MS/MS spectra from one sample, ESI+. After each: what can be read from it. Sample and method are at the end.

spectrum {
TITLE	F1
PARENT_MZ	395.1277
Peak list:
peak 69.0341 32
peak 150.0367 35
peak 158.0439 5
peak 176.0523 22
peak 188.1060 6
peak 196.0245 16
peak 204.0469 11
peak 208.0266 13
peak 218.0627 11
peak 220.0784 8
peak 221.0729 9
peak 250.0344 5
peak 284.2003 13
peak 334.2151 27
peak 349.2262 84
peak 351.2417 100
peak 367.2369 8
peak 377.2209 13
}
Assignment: No annotation. Eluted at 2271 s.

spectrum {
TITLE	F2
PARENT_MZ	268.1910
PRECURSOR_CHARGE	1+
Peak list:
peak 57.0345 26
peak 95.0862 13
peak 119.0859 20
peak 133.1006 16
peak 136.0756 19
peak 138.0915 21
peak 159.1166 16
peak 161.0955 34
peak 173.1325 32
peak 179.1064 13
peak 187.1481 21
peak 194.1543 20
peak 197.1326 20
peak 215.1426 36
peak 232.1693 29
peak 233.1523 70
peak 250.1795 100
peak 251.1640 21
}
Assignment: Fragments: 250.1795 C15H24NO2+, 233.1523 C15H21O2+. Ion formula C15H26NO3+; adduct and structure open. (p = 1.00). Eluted at 2281 s.

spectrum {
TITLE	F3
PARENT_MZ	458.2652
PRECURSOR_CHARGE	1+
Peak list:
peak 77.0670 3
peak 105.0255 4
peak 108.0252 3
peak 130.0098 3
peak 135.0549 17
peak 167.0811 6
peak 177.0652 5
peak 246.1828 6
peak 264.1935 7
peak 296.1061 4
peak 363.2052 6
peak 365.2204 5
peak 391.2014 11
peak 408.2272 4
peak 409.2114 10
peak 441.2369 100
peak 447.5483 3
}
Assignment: Assigned ions: 441.2369 C25H33N2O5+, 135.0549 C7H7N2O+. Ion formula C25H36N3O5+; adduct and structure open. (p = 0.99). Eluted at 2284 s.

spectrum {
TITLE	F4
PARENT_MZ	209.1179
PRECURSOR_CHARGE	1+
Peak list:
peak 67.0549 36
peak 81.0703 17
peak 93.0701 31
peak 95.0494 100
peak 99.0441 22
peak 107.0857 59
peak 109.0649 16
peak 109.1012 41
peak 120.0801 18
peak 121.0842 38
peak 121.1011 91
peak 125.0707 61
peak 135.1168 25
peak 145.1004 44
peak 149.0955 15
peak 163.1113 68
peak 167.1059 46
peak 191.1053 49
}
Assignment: Formula only (level 4): ion C12H17O3+; adduct uncertain. Eluted at 2286 s.

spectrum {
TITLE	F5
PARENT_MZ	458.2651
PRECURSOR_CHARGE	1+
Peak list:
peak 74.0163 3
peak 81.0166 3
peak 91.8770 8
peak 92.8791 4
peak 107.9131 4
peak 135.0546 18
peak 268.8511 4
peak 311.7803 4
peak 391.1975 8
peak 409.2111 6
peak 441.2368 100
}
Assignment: No confident match or formula. Eluted at 2287 s.

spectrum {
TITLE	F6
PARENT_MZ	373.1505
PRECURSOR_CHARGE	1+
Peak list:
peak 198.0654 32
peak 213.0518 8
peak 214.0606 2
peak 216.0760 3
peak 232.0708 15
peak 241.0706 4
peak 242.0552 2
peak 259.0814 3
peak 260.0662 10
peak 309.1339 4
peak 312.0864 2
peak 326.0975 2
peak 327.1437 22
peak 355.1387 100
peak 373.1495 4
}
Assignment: Fragments: 355.1387 C18H19N4O4+, 327.1437 C17H19N4O3+, 260.0662 C12H10N3O4+, 241.0706 C12H9N4O2+, 232.0708 C11H10N3O3+, 198.0654 C11H8N3O+. C18H21N4O5+; most likely C18H20N4O5 as [M+H]+. No structure assigned. (p = 0.94). Eluted at 2288 s.

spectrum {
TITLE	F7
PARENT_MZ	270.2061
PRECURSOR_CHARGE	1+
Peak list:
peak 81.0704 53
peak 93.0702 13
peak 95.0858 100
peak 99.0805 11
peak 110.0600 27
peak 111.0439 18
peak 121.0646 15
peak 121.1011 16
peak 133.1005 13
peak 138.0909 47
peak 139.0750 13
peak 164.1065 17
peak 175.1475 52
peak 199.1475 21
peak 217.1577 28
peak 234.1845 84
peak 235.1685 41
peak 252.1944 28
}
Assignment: Ion formula C15H28NO3+; adduct and structure open. (p = 1.00). Eluted at 2295 s.

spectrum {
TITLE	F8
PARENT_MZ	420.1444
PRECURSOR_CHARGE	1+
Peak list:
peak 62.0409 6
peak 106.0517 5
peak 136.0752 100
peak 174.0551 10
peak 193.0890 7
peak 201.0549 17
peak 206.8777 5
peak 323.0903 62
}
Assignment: Unknown. Eluted at 2309 s.

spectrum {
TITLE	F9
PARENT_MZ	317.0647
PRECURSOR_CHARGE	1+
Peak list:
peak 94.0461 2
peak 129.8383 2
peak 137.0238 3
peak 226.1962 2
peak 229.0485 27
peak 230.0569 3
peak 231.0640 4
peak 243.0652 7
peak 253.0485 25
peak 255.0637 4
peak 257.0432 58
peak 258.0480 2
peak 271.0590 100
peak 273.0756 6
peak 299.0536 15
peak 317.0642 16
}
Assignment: Ion formula C16H13O7+; adduct and structure open. (p = 1.00). Eluted at 2354 s.

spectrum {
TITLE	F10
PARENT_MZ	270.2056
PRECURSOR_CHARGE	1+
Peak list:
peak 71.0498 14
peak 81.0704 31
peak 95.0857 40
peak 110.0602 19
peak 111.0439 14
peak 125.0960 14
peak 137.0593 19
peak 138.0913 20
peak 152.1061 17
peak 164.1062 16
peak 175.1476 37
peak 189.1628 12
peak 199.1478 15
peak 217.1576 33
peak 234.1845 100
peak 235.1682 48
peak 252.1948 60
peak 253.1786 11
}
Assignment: Ion formula C15H28NO3+; adduct and structure open. (p = 1.00). Eluted at 2358 s.

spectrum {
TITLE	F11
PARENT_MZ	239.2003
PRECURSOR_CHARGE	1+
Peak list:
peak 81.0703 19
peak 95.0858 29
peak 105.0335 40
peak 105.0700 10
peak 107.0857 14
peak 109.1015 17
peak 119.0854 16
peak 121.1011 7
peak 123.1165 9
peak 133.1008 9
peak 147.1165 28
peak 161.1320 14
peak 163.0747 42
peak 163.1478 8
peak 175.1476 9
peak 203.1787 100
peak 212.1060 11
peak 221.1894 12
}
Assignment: Fragments: 203.1787 C15H23+, 119.0854 C9H11+, 109.1015 C8H13+, 107.0857 C8H11+, 95.0858 C7H11+, 81.0703 C6H9+. C15H27O2+; most likely C15H26O2 as [M+H]+. No structure assigned. (p = 0.98). Eluted at 2371 s.

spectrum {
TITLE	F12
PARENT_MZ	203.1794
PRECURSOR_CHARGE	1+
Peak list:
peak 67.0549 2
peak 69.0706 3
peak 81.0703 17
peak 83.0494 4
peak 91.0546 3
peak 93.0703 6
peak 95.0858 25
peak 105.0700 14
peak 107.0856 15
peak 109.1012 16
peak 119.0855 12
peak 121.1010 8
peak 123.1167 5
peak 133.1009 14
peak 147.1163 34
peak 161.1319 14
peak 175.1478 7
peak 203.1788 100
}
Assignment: Main product ions: 147.1163 C11H15+, 95.0858 C7H11+. Ion formula C15H23+; adduct and structure open. (p = 1.00) Co-elutes with F11, which gives this ion as a fragment: possibly formed in the source. Eluted at 2374 s.

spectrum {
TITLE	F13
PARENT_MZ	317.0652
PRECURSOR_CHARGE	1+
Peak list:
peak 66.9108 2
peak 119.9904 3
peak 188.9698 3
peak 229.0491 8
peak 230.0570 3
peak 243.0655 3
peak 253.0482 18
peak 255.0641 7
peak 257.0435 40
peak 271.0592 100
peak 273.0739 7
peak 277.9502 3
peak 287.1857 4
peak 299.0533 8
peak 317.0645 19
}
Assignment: Assigned ions: 271.0592 C15H11O5+, 257.0435 C14H9O5+. Ion formula C16H13O7+; adduct and structure open. (p = 1.00). Eluted at 2393 s.

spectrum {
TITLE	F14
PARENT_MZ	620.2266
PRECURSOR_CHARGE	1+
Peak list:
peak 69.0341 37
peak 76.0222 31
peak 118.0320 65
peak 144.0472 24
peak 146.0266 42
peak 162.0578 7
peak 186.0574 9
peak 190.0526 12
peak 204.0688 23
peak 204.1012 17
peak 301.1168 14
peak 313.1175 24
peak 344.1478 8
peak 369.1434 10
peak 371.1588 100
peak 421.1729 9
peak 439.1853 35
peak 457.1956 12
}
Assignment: Unknown. Eluted at 2400 s.

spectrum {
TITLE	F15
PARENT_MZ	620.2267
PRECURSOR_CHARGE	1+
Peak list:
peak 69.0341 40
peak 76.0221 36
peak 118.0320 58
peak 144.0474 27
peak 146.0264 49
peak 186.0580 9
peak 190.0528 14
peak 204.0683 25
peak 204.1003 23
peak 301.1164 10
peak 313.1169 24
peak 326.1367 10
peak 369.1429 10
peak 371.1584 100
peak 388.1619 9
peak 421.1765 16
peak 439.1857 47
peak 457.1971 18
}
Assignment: Unknown. Eluted at 2404 s.

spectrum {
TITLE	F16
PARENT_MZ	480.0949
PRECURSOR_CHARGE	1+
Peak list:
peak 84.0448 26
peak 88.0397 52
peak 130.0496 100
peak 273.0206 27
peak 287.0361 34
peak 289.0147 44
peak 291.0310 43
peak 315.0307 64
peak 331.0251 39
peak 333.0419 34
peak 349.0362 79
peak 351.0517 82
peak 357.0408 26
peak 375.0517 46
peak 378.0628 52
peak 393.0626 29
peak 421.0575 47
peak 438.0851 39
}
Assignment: C21H22NO10S+; most likely C21H21NO10S as [M+H]+. No structure assigned. (p = 0.99). Eluted at 2420 s.

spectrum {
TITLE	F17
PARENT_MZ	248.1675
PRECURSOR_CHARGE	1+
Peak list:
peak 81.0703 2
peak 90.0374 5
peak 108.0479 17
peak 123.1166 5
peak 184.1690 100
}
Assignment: C12H26NO2S+; most likely C12H25NO2S as [M+H]+. No structure assigned. (p = 0.97). Eluted at 2435 s.

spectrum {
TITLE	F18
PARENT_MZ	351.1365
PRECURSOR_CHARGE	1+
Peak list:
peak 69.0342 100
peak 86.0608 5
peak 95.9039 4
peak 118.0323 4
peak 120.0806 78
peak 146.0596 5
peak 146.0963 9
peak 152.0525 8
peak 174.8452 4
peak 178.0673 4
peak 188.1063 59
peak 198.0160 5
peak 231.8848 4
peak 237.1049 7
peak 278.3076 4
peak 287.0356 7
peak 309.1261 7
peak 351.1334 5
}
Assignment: C17H23N2O4S+; most likely C17H22N2O4S as [M+H]+. No structure assigned. Likely class: Carboxylic acids and derivatives. (p = 0.91). Eluted at 2459 s.

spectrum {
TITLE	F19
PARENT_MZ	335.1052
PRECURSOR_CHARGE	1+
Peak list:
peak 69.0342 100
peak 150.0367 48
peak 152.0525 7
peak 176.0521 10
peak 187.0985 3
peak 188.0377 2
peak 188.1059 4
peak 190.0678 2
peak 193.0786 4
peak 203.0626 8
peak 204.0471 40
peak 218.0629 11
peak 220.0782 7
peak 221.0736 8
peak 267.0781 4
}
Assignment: Ion formula C16H19N2O4S+; adduct and structure open. (p = 0.94). Eluted at 2461 s.

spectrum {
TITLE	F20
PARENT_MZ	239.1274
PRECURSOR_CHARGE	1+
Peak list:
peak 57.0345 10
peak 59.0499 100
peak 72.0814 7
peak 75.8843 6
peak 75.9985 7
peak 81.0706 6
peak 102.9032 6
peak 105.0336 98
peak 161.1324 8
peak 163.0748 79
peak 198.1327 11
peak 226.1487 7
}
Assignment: C13H19O4+; most likely C13H18O4 as [M+H]+. No structure assigned. (p = 0.95). Eluted at 2466 s.
Chance of each structure for C13H18O4 [M+H]+: 2-[2-(2-methoxyethoxy)ethoxy]-1-phenylethanone, COCCOCCOCC(=O)c1ccccc1 14%; 1-(2-hydroxypropoxy)propan-2-yl benzoate, CC(O)COCC(C)OC(=O)c1ccccc1 9%; other 77%

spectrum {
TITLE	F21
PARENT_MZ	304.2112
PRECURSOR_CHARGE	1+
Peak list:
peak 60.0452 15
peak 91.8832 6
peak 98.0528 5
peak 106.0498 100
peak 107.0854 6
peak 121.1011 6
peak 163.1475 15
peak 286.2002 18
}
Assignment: C15H30NO5+; most likely C15H29NO5 as [M+H]+. No structure assigned. (p = 0.99). Eluted at 2520 s.

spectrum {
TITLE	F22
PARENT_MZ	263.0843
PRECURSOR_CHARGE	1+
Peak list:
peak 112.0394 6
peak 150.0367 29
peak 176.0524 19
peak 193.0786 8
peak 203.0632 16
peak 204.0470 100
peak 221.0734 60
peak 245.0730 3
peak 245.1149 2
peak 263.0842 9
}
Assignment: Peaks explained: 221.0734 C11H13N2OS+, 204.0470 C11H10NOS+, 176.0524 C10H10NS+, 150.0367 C8H8NS+. Ion formula probably C13H15N2O2S+. (p = 0.78). Eluted at 2529 s.

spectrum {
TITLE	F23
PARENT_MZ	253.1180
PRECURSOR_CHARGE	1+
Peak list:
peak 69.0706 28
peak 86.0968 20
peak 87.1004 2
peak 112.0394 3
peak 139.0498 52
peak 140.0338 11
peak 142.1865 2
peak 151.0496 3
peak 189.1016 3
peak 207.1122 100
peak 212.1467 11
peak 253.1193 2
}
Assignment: Fragments: 207.1122 C11H15N2O2+, 139.0498 C6H7N2O2+. C12H17N2O4+; most likely C12H16N2O4 as [M+H]+. No structure assigned. Likely class: Carboxylic acids and derivatives. (p = 0.95). Eluted at 2545 s.
Chance of each structure for C12H16N2O4 [M+H]+: CCC(C)C(NC(=O)c1ncccc1O)C(=O)O 16%; other 84%

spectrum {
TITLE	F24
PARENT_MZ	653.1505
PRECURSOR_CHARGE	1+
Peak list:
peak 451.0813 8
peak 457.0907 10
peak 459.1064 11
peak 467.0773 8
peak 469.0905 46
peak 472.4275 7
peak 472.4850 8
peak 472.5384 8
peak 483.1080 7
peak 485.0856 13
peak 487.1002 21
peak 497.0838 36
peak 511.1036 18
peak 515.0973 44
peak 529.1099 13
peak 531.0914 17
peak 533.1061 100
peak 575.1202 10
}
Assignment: Fragment formulas: 533.1061 C28H21O11+, 531.0914 C28H19O11+, 529.1099 C29H21O10+, 515.0973 C28H19O10+, 487.1002 C27H19O9+, 469.0905 C27H17O8+. C32H29O15+; most likely C32H28O15 as [M+H]+. No structure assigned. (p = 0.94). Eluted at 2548 s.
Chance of each structure for C32H28O15 [M+H]+: CC(=O)OC12CC(C(=O)c3c1cc1c(c3O)C(C)OC(CC(=O)O)C1)c1c(O)c3c(c(O)c12)C(O)=C(CC(O)CC(=O)O)C(=O)C3=O 24%; other 76%

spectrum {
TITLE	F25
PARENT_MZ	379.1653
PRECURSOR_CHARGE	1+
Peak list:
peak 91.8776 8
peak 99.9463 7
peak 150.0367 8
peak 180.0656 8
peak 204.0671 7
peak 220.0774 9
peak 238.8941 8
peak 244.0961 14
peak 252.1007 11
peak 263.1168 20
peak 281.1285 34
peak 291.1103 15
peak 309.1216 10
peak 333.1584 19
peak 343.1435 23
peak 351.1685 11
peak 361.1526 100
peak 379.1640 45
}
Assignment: Assigned ions: 361.1526 C22H21N2O3+, 281.1285 C17H17N2O2+. C22H23N2O4+; most likely C22H22N2O4 as [M+H]+. No structure assigned. (p = 0.78). Eluted at 2550 s.

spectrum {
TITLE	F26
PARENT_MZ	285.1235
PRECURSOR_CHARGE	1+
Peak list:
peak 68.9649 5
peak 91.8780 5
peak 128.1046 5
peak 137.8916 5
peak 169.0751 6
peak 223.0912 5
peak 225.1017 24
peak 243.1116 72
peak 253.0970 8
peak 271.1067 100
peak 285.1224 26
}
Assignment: C16H17N2O3+; most likely C16H16N2O3 as [M+H]+. No structure assigned. (p = 0.71). Eluted at 2561 s.

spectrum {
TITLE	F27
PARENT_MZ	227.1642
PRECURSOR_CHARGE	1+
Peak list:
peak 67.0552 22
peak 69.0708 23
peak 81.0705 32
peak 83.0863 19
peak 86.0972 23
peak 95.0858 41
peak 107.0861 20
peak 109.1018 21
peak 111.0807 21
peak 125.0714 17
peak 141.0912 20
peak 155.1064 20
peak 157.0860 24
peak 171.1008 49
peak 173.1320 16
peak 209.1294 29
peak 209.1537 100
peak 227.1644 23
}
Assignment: Peaks explained: 209.1537 C13H21O2+, 171.1008 C9H15O3+. Level 4: C13H23O3+. Eluted at 2632 s.

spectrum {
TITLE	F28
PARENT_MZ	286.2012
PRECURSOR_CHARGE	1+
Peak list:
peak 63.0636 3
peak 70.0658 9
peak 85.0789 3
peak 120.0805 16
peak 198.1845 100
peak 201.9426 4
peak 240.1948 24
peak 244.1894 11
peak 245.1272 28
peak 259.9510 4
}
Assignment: Ion formula probably C15H28NO4+. (p = 0.85). Eluted at 2637 s.

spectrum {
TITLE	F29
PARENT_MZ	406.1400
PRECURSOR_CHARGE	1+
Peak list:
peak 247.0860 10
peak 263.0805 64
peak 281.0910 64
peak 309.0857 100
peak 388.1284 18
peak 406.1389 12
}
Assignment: C22H20N3O5+; most likely C22H19N3O5 as [M+H]+. No structure assigned. (p = 0.96). Eluted at 2643 s.
Chance of each structure for C22H19N3O5 [M+H]+: O=C(O)C1CCCN1C(=O)c1cc2c([nH]c3ccccc32)c(-c2ccc(CO)o2)n1 (in silico) 21%; other 79%

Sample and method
Species: Streptomyces coelicolor
Instrument: Diones UltiMate 3000
Preparation in this study: Crude extracts of Streptomyces coelicolor analysed by UPLC-MS/MS on a Dionex UltiMate 3000 system.
Dataset: Streptomyces data August 2019
